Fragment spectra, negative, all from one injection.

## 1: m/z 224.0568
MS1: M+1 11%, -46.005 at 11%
74.0247|101 C2H4NO2-
91.0188|72
100.0038|999 C3H2NO3-
100.0671|38
104.9279|72
108.0213|117 C6H4O2-•
123.0451|422 C7H7O2-
136.0677|37
164.0348|117 C8H6NO3-
165.0431|136 C8H7NO3-•
180.0663|157 C9H10NO3-
224.0563|306 C10H10NO5- precursor
ID: Ion formula C10H10NO5-; adduct and structure open. Likely class: Carboxylic acids and derivatives. Retention 282 s. Energy setting: 30.

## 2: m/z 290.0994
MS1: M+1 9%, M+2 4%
61.9883|999
131.0461|27
166.0423|20
183.1142|64 C9H15N2O2-
203.0817|18
211.0616|83
227.1036|208
ID: Ion formula C10H16N3O7-; adduct and structure open. Likely class: Carboxylic acids and derivatives. Retention 267 s. Energy setting: 30.

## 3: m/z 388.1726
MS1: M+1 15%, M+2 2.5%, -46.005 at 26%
82.0295|48 C4H4NO-
99.9253|18
112.0404|26
114.0558|31
127.0512|40 C5H7N2O2-
128.0351|999 C5H6NO3-
130.0871|185 C6H12NO2-
141.1033|33
145.0611|34
146.0455|32
180.1029|20
195.0761|18
197.1291|284 C10H17N2O2-
239.0674|45 C10H11N2O5-
240.9849|18
241.1192|826 C11H17N2O4-
257.0775|43 C10H13N2O6-
259.1298|18
347.2248|18
352.1498|28
370.1604|72
388.1720|851 C16H26N3O8- precursor
ID: Ion formula C16H26N3O8-; adduct and structure open. Likely class: Carboxylic acids and derivatives. Retention 285 s. Energy setting: 30.

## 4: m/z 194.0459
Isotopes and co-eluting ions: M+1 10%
81.9749|25
93.0344|351 C6H5O-
98.1028|28
148.0402|65 C8H6NO2-
150.0559|999 C8H8NO2-
151.0587|46
194.0457|512 C9H8NO4- precursor
ID: Ion formula C9H8NO4-; adduct and structure open. Likely class: Carboxylic acids and derivatives. Retention 264 s. Energy setting: 30.

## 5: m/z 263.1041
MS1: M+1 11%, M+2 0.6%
91.0553|20
109.0404|24 C5H5N2O-
116.0715|90
125.0356|25 C5H5N2O2-
127.0511|144 C5H7N2O2-
127.0875|96
128.0353|48 C5H6NO3-
145.0617|999 C5H9N2O3-
146.0654|21
181.0507|15
202.1241|16
263.1039|126 C13H15N2O4- precursor
ID: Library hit: Phenylacetylglutamine; C13H16N2O4; [M-H]-; NC(=O)CCC(NC(=O)Cc1ccccc1)C(=O)O. (Organic acids and derivatives / Carboxylic acids and derivatives). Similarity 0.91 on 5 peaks. Retention 303 s. Energy setting: 30.

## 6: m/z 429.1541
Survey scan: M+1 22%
65.8933|24
72.0089|62 C2H2NO2-
74.0247|58 C2H4NO2-
96.0961|22
116.0503|226 C8H6N-
130.0660|83 C9H8N-
142.0659|64 C10H8N-
159.0923|83 C10H11N2-
203.0824|999 C11H11N2O2-
204.0854|31
225.0645|600 C11H10N2NaO2-
225.0850|45 C8H14N2NaO4-
226.0694|26
429.1539|743 C22H22N4NaO4- precursor
ID: Ion formula C22H22N4NaO4-; adduct and structure open. Another ion of the same compound would help confirm this. Retention 269 s. Energy setting: 30.

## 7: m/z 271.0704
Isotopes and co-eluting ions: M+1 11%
72.0089|34
74.0248|52 C2H4NO2-
116.0506|184 C8H6N-
130.0665|38
142.0662|30
159.0927|70 C10H11N2-
203.0828|999 C11H11N2O2-
225.0644|314 C11H10N2NaO2-
271.0683|138 C12H12N2NaO4- precursor
ID: Ion formula C12H12N2NaO4-; adduct and structure open. Another ion of the same compound would help confirm this. Retention 262 s. Energy setting: 30.

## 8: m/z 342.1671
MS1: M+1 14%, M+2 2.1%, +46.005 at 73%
67.0188|12
99.9691|13
114.0558|24
130.0872|92 C6H12NO2-
166.0870|50 C9H12NO2-
167.0823|71 C8H11N2O2-
183.1494|101 C10H19N2O-
200.8620|14
211.0724|178 C9H11N2O4-
227.1067|20
227.1400|999 C11H19N2O3-
228.1435|39
256.9479|16
262.1557|15
281.1496|21
307.3299|14
342.1660|450 C15H24N3O6- precursor
ID: Likely formula C15H25N3O6 ([M-H]-, ion C15H24N3O6-). Retention 287 s. Energy setting: 30.
Candidates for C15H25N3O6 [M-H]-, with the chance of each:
- Asp-Pro-Ile, CCC(C)C(NC(=O)C1CCCN1C(=O)C(N)CC(=O)O)C(=O)O 8%
- Asp-Pro-Leu, CC(C)CC(NC(=O)C1CCCN1C(=O)C(N)CC(=O)O)C(=O)O 7%
- none of these 85%

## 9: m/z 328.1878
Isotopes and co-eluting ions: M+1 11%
61.9882|119
74.0248|493 C2H4NO2-
99.8906|45
113.0720|80 C5H9N2O-
114.0561|158 C5H8NO2-
126.0926|75 C7H12NO-
127.0877|372 C6H11N2O-
129.1034|105 C6H13N2O-
130.0869|79 C6H12NO2-
136.0404|94 C7H6NO2-
153.1027|55 C8H13N2O-
171.0779|143 C7H11N2O3-
210.0773|62 C10H12NO4-
213.1245|43 C10H17N2O3-
240.1720|276 C12H22N3O2-
266.1513|126 C13H20N3O3-
284.1614|813 C13H22N3O4-
285.1670|59
328.1874|999 C15H26N3O5- precursor
ID: Ion formula C15H26N3O5-; adduct and structure open. Retention 271 s. Energy setting: 30.

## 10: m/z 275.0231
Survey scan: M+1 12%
59.0138|158 C2H3O2- acetate or sugar cross-ring ion
79.9572|236
80.9650|32 HO3S-
123.0452|38 C7H7O2-
135.0447|45 C8H7O2-
136.0527|52
151.0755|69 C9H11O2-
193.1068|25
195.0662|758 C10H11O4-
196.0692|35
241.1195|27
250.7593|26
275.0227|999 C10H11O7S- precursor
ID: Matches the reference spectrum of Dihydro-ferulic acid sulfate. Formula C10H12O7S, ion [M-H]-, structure COc1cc(CCC(=O)O)ccc1OS(=O)(=O)O. Belongs to Phenylpropanoic acids. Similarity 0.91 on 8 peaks. Retention 270 s. Energy setting: 30.

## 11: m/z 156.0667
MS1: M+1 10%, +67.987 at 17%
74.0247|453 C2H4NO2-
95.0499|210 C6H7O-
96.0451|95 C5H6NO-
112.0767|591 C6H10NO-
113.0609|552 C6H9O2-
156.0665|999 C7H10NO3- precursor
ID: Ion formula C7H10NO3-; adduct and structure open. Retention 274 s. Energy setting: 30.

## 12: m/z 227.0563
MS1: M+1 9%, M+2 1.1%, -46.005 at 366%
69.0843|244
89.1141|75
109.9848|96
114.0561|228
137.0604|999 C8H9O2-
141.1403|99
148.9632|86
181.0497|434 C9H9O4-
181.9850|89
183.1140|244
ID: Ion formula C10H11O6-; adduct and structure open. Retention 295 s. Energy setting: 30.

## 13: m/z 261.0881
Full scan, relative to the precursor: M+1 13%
79.9574|55
82.0298|54 C4H4NO-
98.0245|55 C4H4NO2-
109.0168|236 C5H3NO2-•
113.0355|390 C4H5N2O2-
122.0376|34
126.0434|999 C5H6N2O2-•
137.0610|131 C8H9O2-
147.0454|90 C9H7O2-
148.0768|236 C9H10NO-
169.1339|37
175.0876|337 C10H11N2O-
181.0504|439 C9H9O4-
183.0691|33
199.0878|121 C12H11N2O-
200.0719|309 C12H10NO2-
203.0834|75 C11H11N2O2-
213.1242|103
217.0175|34
217.0983|562 C12H13N2O2-
244.0611|157 C13H10NO4-
261.0869|380 C13H13N2O4- precursor
ID: Ion formula C13H13N2O4-; adduct and structure open. Likely class: Carboxylic acids and derivatives. Retention 271 s. Energy setting: 30.

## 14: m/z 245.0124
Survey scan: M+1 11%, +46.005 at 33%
59.0137|83 C2H3O2-
79.9571|84
93.0342|41 C6H5O-
119.0499|51 C8H7O-
121.0657|85 C8H9O-
129.0013|38 C5H5O2S-
130.0870|74
137.0728|24
152.9959|34
165.0556|666 C9H9O3-
166.0589|29
227.1043|40
231.2859|30
245.0122|999 C9H9O6S- precursor
ID: Likely formula C9H10O6S ([M-H]-, ion C9H9O6S-). Retention 269 s. Energy setting: 30.
Candidates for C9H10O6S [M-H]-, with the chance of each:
- 2-[4-(sulfooxy)phenyl]propanoic acid, CC(C(=O)O)c1ccc(OS(=O)(=O)O)cc1 13%
- 3-[4-(sulfooxy)phenyl]propanoic acid, O=C(O)CCc1ccc(OS(=O)(=O)O)cc1 12%
- 3-(3-Hydroxyphenyl)propionic acid sulfate, O=C(O)CCc1cccc(OS(=O)(=O)O)c1 11%
- none of these 64%

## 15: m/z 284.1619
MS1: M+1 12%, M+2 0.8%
63.9934|20
73.0406|28 C2H5N2O-
82.8697|24
99.0567|27 C4H7N2O-
125.0369|21
130.0872|261 C6H12NO2-
142.1177|22
153.0670|39 C7H9N2O2-
183.1504|346 C10H19N2O-
227.1402|148 C11H19N2O3-
240.1708|71 C12H22N3O2-
284.1615|999 C13H22N3O4- precursor
ID: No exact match. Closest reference: diprotin A, CCC(C)C(N)C(=O)N1CCCC1C(=O)NC(C(=O)O)C(C)CC ([M-H]- 340.2242), shifted by -56.0626 (-C4H8). 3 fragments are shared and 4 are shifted. So [M-H]- of C13H23N3O4. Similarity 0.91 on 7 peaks. Retention 300 s. Energy setting: 30.

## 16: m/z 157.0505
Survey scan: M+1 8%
74.0248|100
85.0294|83 C4H5O2-
95.0501|390 C6H7O-
113.0607|999 C6H9O2-
116.0716|559
157.0504|830 C7H9O4- precursor
ID: Likely formula C7H10O4 ([M-H]-, ion C7H9O4-). Retention 273 s. Energy setting: 30.
Candidates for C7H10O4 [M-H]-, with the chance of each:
- hept-2-enedioic acid, O=C(O)C=CCCCC(=O)O 19%
- 4-hydroxy-3-oxocyclohexane-1-carboxylic acid, O=C1CC(C(=O)O)CCC1O 4%
- none of these 77%

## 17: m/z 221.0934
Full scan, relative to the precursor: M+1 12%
68.8980|35
73.0407|999 C2H5N2O-
91.0554|37
147.0451|192 C9H7O2-
164.0716|259 C9H10NO2-
177.1027|47 C10H13N2O-
221.0929|610 C11H13N2O3- precursor
ID: Glycyl-phenylalanine, NCC(=O)NC(Cc1ccccc1)C(=O)O or a close isomer (C11H14N2O3, [M-H]-). Likely class: Carboxylic acids and derivatives. Retention 268 s. Energy setting: 30.
Candidates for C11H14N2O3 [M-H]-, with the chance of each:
- Glycyl-phenylalanine, NCC(=O)NC(Cc1ccccc1)C(=O)O 96%
- none of these 4%

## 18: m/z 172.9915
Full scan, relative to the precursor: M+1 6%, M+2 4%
79.9573|154
93.0344|999 C6H5O-
94.0378|22
172.9911|902 C6H5O4S- precursor
ID: [M-H]- of C6H6O4S: Phenylsulfate, O=S(=O)(O)Oc1ccccc1. Likely class: Organic sulfuric acids and derivatives. Retention 266 s. Energy setting: 30.
Candidates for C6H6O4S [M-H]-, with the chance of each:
- Phenylsulfate, O=S(=O)(O)Oc1ccccc1 94%
- none of these 6%

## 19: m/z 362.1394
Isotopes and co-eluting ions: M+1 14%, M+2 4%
96.0090|61 C4H2NO2-
148.0437|357 C5H10NO2S-
152.0717|402 C8H10NO2-
191.1198|56 C11H15N2O-
199.1106|44
208.0983|101 C11H14NO3-
217.0981|40
222.1020|42
235.1078|56 C12H15N2O3-
247.1118|142 C10H19N2O3S-
266.0162|51
326.6569|42
327.1019|999 C14H19N2O5S-
328.1041|52
344.1282|690 C14H22N3O5S-
345.1163|50
362.1390|842 C14H24N3O6S- precursor
ID: Likely formula C14H25N3O6S ([M-H]-, ion C14H24N3O6S-). Likely class: Polypeptides. Retention 279 s. Energy setting: 30.
Candidates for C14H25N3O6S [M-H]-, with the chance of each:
- Asp-Val-Met, CSCCC(NC(=O)C(NC(=O)C(N)CC(=O)O)C(C)C)C(=O)O 48%
- none of these 52%

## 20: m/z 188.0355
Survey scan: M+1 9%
99.9258|20
115.9202|11
141.8679|29
143.0706|11
144.0454|999 C9H6NO-
145.0488|32
159.8790|21
188.0356|50 C10H6NO3- precursor
ID: Likely formula C10H7NO3 ([M-H]-, ion C10H6NO3-). Retention 291 s. Energy setting: 30.
Candidates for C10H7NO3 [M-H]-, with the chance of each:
- Kynurenic acid, O=C(O)c1cc(=O)c2ccccc2[nH]1 36%
- 4-oxo-1H-quinoline-3-carboxylic acid, O=C(O)c1cnc2ccccc2c1O 4%
- none of these 60%

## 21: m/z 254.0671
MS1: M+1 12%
69.0853|40
94.0296|211 C5H4NO-
115.0329|14
117.9813|14
124.0402|999 C6H6NO2-
125.0438|24
210.0602|17
210.0775|75 C10H12NO4-
254.0666|160 C11H12NO6- precursor
ID: Likely formula C11H13NO6 ([M-H]-, ion C11H12NO6-). Retention 265 s. Energy setting: 30.
Candidates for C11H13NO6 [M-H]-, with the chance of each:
- O=Cc1ccc(CO)n1C(CCC(=O)O)C(=O)O (in silico) 19%
- 2-(3-hydroxy-2-methyl-4-oxo-1-pyridinyl)pentanedioic acid, Cc1c(O)c(=O)ccn1C(CCC(=O)O)C(=O)O 3%
- none of these 78%

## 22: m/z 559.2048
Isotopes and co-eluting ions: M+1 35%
69.9805|121
87.0566|73 C3H7N2O-
92.9506|78
113.0356|130 C4H5N2O2-
126.0432|168 C5H6N2O2-•
147.0455|202 C9H7O2-
164.0715|727 C9H10NO2-
175.0881|105 C10H11N2O-
199.0881|124 C12H11N2O-
200.0713|133 C12H10NO2-
217.0989|147 C12H13N2O2-
244.0611|118 C13H10NO4-
261.0876|999 C13H13N2O4-
279.0985|847 C13H15N2O5-
338.3354|108
412.1849|169
ID: Ion formula C26H31N4O10-; adduct and structure open. Likely class: Carboxylic acids and derivatives. Retention 280 s. Energy setting: 30.

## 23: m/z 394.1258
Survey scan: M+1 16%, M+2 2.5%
87.0561|50 C3H7N2O-
91.0150|43
96.0092|100 C4H2NO2-
99.0084|70 C4H3O3-
109.0168|785 C5H3NO2-•
113.0357|501 C4H5N2O2-
131.0461|551 C4H7N2O3-
141.0665|57 C6H9N2O2-
149.9015|51
164.0721|123 C9H10NO2-
200.0722|67 C12H10NO2-
244.0614|999 C13H10NO4-
262.0719|104 C13H12NO5-
358.1054|323 C17H16N3O6-
376.1161|409 C17H18N3O7-
394.1252|114 C17H20N3O8- precursor
ID: Likely formula C17H21N3O8 ([M-H]-, ion C17H20N3O8-). Retention 297 s. Energy setting: 30.
Candidates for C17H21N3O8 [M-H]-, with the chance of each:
- Asp-Asp-Phe, NC(CC(=O)O)C(=O)NC(CC(=O)O)C(=O)NC(Cc1ccccc1)C(=O)O 43%
- NC(CC(=O)NC(CC(=O)O)C(=O)NC(Cc1ccccc1)C(=O)O)C(=O)O 7%
- Asp-Phe-Asp, NC(CC(=O)O)C(=O)NC(Cc1ccccc1)C(=O)NC(CC(=O)O)C(=O)O 6%
- Phe-Asp-Asp, NC(Cc1ccccc1)C(=O)NC(CC(=O)O)C(=O)NC(CC(=O)O)C(=O)O 4%
- none of these 40%

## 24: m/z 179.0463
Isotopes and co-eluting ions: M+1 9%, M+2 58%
72.0643|54
90.9978|174
103.0298|80
107.0614|84 C6H7N2-
121.0289|68 C7H5O2-
134.9880|531
135.0562|999 C7H7N2O-
179.0465|216 C8H7N2O3- precursor
ID: Likely formula C8H8N2O3 ([M-H]-, ion C8H7N2O3-). Retention 286 s. Energy setting: 30.

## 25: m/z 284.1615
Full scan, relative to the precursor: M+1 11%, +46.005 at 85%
70.9755|21
74.0246|29 C2H4NO2-
89.9869|26
99.0562|45 C4H7N2O-
114.0561|56 C5H8NO2-
127.0880|35 C6H11N2O-
130.0874|208 C6H12NO2-
152.8544|26
153.0680|40
154.0135|26
169.0983|55 C8H13N2O2-
183.1502|344 C10H19N2O-
227.1406|140 C11H19N2O3-
240.1718|71 C12H22N3O2-
267.0988|42
284.1616|999 C13H22N3O4- precursor
ID: Likely formula C13H23N3O4 ([M-H]-, ion C13H22N3O4-). Likely class: Polypeptides. Retention 271 s. Energy setting: 30.

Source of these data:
Acquired on: Thermo Scientific Q Exactive Plus
